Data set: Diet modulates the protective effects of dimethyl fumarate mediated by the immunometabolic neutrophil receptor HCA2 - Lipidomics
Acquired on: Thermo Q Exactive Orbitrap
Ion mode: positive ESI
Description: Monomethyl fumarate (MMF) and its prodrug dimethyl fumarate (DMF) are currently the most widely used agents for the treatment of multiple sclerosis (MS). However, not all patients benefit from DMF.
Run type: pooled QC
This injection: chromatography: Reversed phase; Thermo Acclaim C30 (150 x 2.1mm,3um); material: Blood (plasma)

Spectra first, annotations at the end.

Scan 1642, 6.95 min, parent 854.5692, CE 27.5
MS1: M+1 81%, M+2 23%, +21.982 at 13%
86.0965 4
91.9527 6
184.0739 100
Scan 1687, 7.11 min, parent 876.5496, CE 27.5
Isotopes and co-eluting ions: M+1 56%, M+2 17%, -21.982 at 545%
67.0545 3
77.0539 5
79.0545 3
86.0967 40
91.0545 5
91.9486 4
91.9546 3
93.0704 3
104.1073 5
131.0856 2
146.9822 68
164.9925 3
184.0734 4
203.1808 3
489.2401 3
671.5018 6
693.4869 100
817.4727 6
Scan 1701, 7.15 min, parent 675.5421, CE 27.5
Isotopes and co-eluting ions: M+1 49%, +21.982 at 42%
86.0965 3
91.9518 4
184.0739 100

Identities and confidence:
1642 (854.5692): Fragments are those of a phosphatidylcholine. Mass fits PC 42:10, C50H80NO8P, as [M+H]+.
Assigned peaks: 184.0739 C5H15NO4P+; 86.0965 C5H12N+
1687 (876.5496): Likely formula C50H80NO8P ([M+Na]+, ion C50H80NNaO8P+). Class: Glycerophospholipids.
Assigned peaks: 146.9822 C2H5NaO4P+; 104.1073 C5H14NO+; 91.0545 C7H7+; 86.0967 C5H12N+
1701 (675.5421): Likely formula C37H75N2O6P ([M+H]+, ion C37H76N2O6P+).
Assigned peaks: 184.0739 C5H15NO4P+
